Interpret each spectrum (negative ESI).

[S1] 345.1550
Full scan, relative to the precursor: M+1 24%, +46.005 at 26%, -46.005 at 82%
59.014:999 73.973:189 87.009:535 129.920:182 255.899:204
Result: The ion is C16H25O8-. Confidence 0.91. tR 29.0 min. CE 30.
Annotated peaks: 87.009 = C3H3O3- | 59.014 = C2H3O2-

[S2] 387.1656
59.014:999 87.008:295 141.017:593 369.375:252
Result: The ion is C18H27O9-. Confidence 0.91. tR 29.0 min. CE 30.
Annotated peaks: 87.008 = C3H3O3- | 59.014 = C2H3O2-

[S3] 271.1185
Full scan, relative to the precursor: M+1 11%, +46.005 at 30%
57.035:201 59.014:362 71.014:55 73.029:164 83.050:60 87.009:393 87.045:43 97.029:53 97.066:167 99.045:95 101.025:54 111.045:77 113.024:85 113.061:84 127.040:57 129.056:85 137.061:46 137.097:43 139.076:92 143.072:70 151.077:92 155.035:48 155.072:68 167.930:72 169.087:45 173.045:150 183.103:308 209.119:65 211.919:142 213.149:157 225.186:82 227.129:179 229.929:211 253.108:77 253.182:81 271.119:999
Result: The ion is C13H19O6-. Confidence 0.98. tR 29.0 min. CE 30.
Annotated peaks: 271.119 = C13H19O6- precursor | 253.108 = C13H17O5- (loss of H2O) | 227.129 = C12H19O4- (loss of CO2) | 209.119 = C12H17O3- (loss of CH2O3) | 183.103 = C10H15O3- (loss of C3H4O3) | 173.045 = C7H9O5- (loss of C6H10O) | 169.087 = C9H13O3- (loss of C4H6O3) | 155.072 = C8H11O3- (loss of C5H8O3) | 155.035 = C7H7O4- (loss of C6H12O2) | 151.077 = C9H11O2- (loss of C4H8O4) | 143.072 = C7H11O3- (loss of C6H8O3) | 139.076 = C8H11O2- (loss of C5H8O4) | 137.097 = C9H13O- (loss of C4H6O5) | 137.061 = C8H9O2- (loss of C5H10O4) | 129.056 = C6H9O3- (loss of C7H10O3) | 127.040 = C6H7O3- (loss of C7H12O3) | 113.061 = C6H9O2- (loss of C7H10O4) | 113.024 = C5H5O3- (loss of C8H14O3) | 111.045 = C6H7O2- (loss of C7H12O4) | 101.025 = C4H5O3- (loss of C9H14O3) | 99.045 = C5H7O2- (loss of C8H12O4) | 97.066 = C6H9O- (loss of C7H10O5) | 97.029 = C5H5O2- (loss of C8H14O4) | 87.045 = C4H7O2- (loss of C9H12O4) | 87.009 = C3H3O3- (loss of C10H16O3) | 83.050 = C5H7O- (loss of C8H12O5) | 73.029 = C3H5O2- (loss of C10H14O4) | 71.014 = C3H3O2- | 59.014 = C2H3O2- | 57.035 = C3H5O-

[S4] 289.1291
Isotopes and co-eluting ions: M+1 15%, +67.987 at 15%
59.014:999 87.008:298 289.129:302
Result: The ion is C13H21O7-. Confidence 0.93. tR 29.0 min. CE 30.
Annotated peaks: 289.129 = C13H21O7- precursor | 87.008 = C3H3O3- | 59.014 = C2H3O2-

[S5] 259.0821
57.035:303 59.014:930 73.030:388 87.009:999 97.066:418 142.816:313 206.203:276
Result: The ion is C11H15O7-. Confidence 0.99. tR 29.0 min. CE 30.
Annotated peaks: 97.066 = C6H9O- (loss of C5H6O6) | 87.009 = C3H3O3- (loss of C8H12O4) | 73.030 = C3H5O2- (loss of C8H10O5) | 59.014 = C2H3O2- | 57.035 = C3H5O-

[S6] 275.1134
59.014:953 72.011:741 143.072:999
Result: The ion is C12H19O7-. Confidence 0.91. tR 29.0 min. CE 30.
Annotated peaks: 143.072 = C7H11O3- (loss of C5H8O4) | 59.014 = C2H3O2-

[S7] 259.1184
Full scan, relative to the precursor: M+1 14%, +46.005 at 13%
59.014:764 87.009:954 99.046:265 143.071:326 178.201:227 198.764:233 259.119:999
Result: The ion is C12H19O6-. Confidence 1.00. tR 29.0 min. CE 30.
Annotated peaks: 259.119 = C12H19O6- precursor | 143.071 = C7H11O3- (loss of C5H8O3) | 99.046 = C5H7O2- (loss of C7H12O4) | 87.009 = C3H3O3- (loss of C9H16O3) | 59.014 = C2H3O2-

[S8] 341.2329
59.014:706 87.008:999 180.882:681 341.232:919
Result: The ion is C19H33O5-. Confidence 0.95. tR 29.0 min. CE 30.
Annotated peaks: 341.232 = C19H33O5- precursor | 87.008 = C3H3O3- | 59.014 = C2H3O2-

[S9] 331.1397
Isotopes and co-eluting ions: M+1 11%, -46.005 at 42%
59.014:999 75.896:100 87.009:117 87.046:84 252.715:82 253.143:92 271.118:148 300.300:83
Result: The ion is C15H23O8-. Confidence 0.99. tR 29.1 min. CE 30.
Annotated peaks: 271.118 = C13H19O6- (loss of C2H4O2) | 87.046 = C4H7O2- | 87.009 = C3H3O3- | 59.014 = C2H3O2-

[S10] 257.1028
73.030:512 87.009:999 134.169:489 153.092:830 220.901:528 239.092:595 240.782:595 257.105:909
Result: The ion is C12H17O6-. Confidence 0.92. tR 29.1 min. CE 30.
Annotated peaks: 257.105 = C12H17O6- precursor | 239.092 = C12H15O5- (loss of H2O) | 153.092 = C9H13O2- (loss of C3H4O4) | 87.009 = C3H3O3- (loss of C9H14O3) | 73.030 = C3H5O2- (loss of C9H12O4)

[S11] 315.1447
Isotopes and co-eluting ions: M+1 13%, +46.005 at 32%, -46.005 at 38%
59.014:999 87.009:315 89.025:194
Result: The ion is C15H23O7-. Confidence 0.93. tR 29.1 min. CE 30.
Annotated peaks: 89.025 = C3H5O3- | 87.009 = C3H3O3- | 59.014 = C2H3O2-

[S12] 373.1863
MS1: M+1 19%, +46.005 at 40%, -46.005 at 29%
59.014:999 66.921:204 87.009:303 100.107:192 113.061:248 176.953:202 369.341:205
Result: The ion is C18H29O8-. Confidence 0.98. tR 29.1 min. CE 30.
Annotated peaks: 113.061 = C6H9O2- | 87.009 = C3H3O3- | 59.014 = C2H3O2-

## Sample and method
Organism: Caenorhabditis elegans
Mass spectrometer: Thermo Orbitrap ID-X Tribrid
Medium: NGM plates with OP50, 51 mM NaCl
Time: day 1 adult
Material: whole worms (day 1 adults)
Genotype: wild type
Method: negative mode lipidomics, C18
Run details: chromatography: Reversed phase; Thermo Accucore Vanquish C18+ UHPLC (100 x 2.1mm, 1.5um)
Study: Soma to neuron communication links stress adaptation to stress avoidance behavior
